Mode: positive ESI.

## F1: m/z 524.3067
81.0701[0.08] [C6H9+]
87.0442[0.05] [C4H7O2+]
89.0598[0.11] [C4H9O2+]
99.0442[1.00] [C5H7O2+]
99.0806[0.11] [C6H11O+]
133.0862[0.05]
143.1068[0.07] [C8H15O2+]
215.1280[0.10] [C11H19O4+]
259.1544[0.08] [C13H23O5+]
Which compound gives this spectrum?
C24H46NO11+; most likely C24H42O11 as [M+NH4]+. No structure assigned. Confidence 0.94. RT = 8.1 min

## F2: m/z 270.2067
95.0857[0.36] [C7H11+ (loss of C8H17NO3)]
109.1013[0.40] [C8H13+ (loss of C7H15NO3)]
121.1013[0.39] [C9H13+ (loss of C6H15NO3)]
133.1013[0.61]
189.1638[1.00] [C14H21+ (loss of CH7NO3)]
207.1745[0.67] [C14H23O+ (loss of CH5NO2)]
225.1850[0.36] [C14H25O2+ (loss of CH3NO)]
235.1695[0.97] [C15H23O2+ (loss of H2O + NH3)]
253.1799[0.58] [C15H25O3+ (loss of NH3)]
270.2061[0.61] [precursor]
What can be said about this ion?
C15H28NO3+; most likely C15H24O3 as [M+NH4]+. No structure assigned. Confidence 0.97. RT = 7.9 min

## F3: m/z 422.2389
101.0599[0.06] [C5H9O2+]
111.0442[0.43] [C6H7O2+]
115.0756[0.06] [C6H11O2+]
129.0548[0.13] [C6H9O3+]
143.0706[0.12] [C7H11O3+]
169.0862[0.10] [C9H13O3+]
187.0966[0.13] [C9H15O4+]
201.1123[1.00] [C10H17O4+]
245.1386[0.52] [C12H21O5+ (loss of C7H15NO4)]
387.2016[0.16] [C19H31O8+ (loss of H2O + NH3)]
Annotation?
C19H36NO9+; most likely C19H32O9 as [M+NH4]+. No structure assigned. Confidence 0.98. RT = 8.0 min

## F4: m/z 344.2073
119.0855[0.15] [C9H11+]
161.0960[0.11] [C11H13O+ (loss of C6H17NO5)]
165.0912[0.41] [C10H13O2+ (loss of C7H17NO4)]
169.0497[1.00] [C8H9O4+ (loss of C9H21NO2)]
177.0911[0.19] [C11H13O2+ (loss of C6H17NO4)]
179.1068[0.82] [C11H15O2+ (loss of C6H15NO4)]
189.0913[0.17] [C12H13O2+ (loss of C5H17NO4)]
207.1019[0.96]
225.1124[0.86] [C12H17O4+ (loss of C5H13NO2)]
309.1699[0.30] [C17H25O5+ (loss of H2O + NH3)]
Identity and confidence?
C17H30NO6+; most likely C17H26O6 as [M+NH4]+. No structure assigned. Confidence 0.94. RT = 7.9 min

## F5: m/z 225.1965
81.0701[0.07] [C6H9+ (loss of C7H16N2O)]
93.0700[0.06] [C7H9+ (loss of C6H16N2O)]
107.0856[0.07] [C8H11+ (loss of C5H14N2O)]
110.0965[0.07] [C7H12N+ (loss of C6H13NO)]
124.1122[0.13] [C8H14N+ (loss of C5H11NO)]
138.1278[0.09] [C9H16N+ (loss of C4H9NO)]
163.1483[0.09] [C12H19+ (loss of CH6N2O)]
180.1748[1.00] [C12H22N+ (loss of CH3NO)]
208.1697[0.23] [C13H22NO+ (loss of NH3)]
225.1964[0.07] [precursor]
What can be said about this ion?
The ion is C13H25N2O+. Confidence 0.98. RT = 8.1 min

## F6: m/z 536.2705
101.0599[0.07] [C5H9O2+]
111.0442[0.19] [C6H7O2+]
129.0547[0.08] [C6H9O3+]
169.0862[0.06] [C9H13O3+]
187.0967[1.00] [C9H15O4+]
373.1861[0.22] [C18H29O8+ (loss of C6H13NO4)]
501.2337[0.04] [C24H37O11+ (loss of H2O + NH3)]
What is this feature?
C24H42NO12+; most likely C24H38O12 as [M+NH4]+. No structure assigned. Confidence 0.98. RT = 8.1 min

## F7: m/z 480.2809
81.0701[0.10] [C6H9+]
87.0443[0.04] [C4H7O2+]
89.0599[0.07] [C4H9O2+]
99.0442[1.00] [C5H7O2+]
99.0806[0.13] [C6H11O+]
143.1068[0.07] [C8H15O2+]
187.1331[0.05] [C10H19O3+]
215.1281[0.10] [C11H19O4+]
259.1543[0.13] [C13H23O5+]
357.1912[0.07]
What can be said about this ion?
C22H42NO10+; most likely C22H38O10 as [M+NH4]+. No structure assigned. Confidence 0.99. RT = 8.1 min

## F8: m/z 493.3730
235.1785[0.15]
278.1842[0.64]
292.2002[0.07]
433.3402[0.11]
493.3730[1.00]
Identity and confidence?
No confident match or formula. RT = 8.0 min

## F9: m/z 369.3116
109.1013[0.10] [C8H13+]
154.1228[1.00] [C9H16NO+]
171.1494[0.78] [C9H19N2O+ (loss of C12H22O2)]
172.1335[0.06] [C9H18NO2+ (loss of C12H23NO)]
352.2852[0.09] [C21H38NO3+ (loss of NH3)]
369.3118[0.12] [precursor]
Annotation?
Formula only (level 4): C21H40N2O3, [M+H]+. RT = 8.0 min

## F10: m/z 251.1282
121.0285[0.11] [C7H5O2+ (loss of C7H14O2)]
149.0600[0.90] [C9H9O2+ (loss of C5H10O2)]
205.1226[0.92] [C13H17O2+ (loss of CH2O2)]
233.1176[1.00] [C14H17O3+ (loss of H2O)]
Best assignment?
The ion is C14H19O4+. Confidence 1.00. RT = 7.9 min

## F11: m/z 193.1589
81.0701[0.23] [C6H9+ (loss of C7H12O)]
95.0857[0.37] [C7H11+ (loss of C6H10O)]
107.0857[0.21] [C8H11+ (loss of C5H10O)]
109.1012[0.29] [C8H13+ (loss of C5H8O)]
119.0856[0.33] [C9H11+ (loss of C4H10O)]
133.1014[0.39]
135.1169[0.45] [C10H15+ (loss of C3H6O)]
147.1170[0.17] [C11H15+ (loss of C2H6O)]
175.1484[0.80] [C13H19+ (loss of H2O)]
193.1588[1.00] [precursor]
Identity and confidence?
The ion is C13H21O+. Confidence 1.00. RT = 8.0 min

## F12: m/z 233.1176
121.0286[0.17] [C7H5O2+ (loss of C7H12O)]
149.0600[1.00] [C9H9O2+ (loss of C5H8O)]
205.1226[0.70] [C13H17O2+ (loss of CO)]
233.1173[0.28] [precursor]
What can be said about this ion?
The ion is C14H17O3+. May be an in-source fragment. Confidence 1.00. RT = 7.9 min

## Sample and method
Source given for the study: Ocean Environmental Samples
Acquired on: Q Exactive
Study design: Environmental ocean samples from the California Current Ecosystem P2107 cruise were analysed by untargeted LC-MS as part of a colimitation study. Runs include field samples, blanks, pooled QC and domoic acid-related standards.
Sample: method: Q Exactive
Study: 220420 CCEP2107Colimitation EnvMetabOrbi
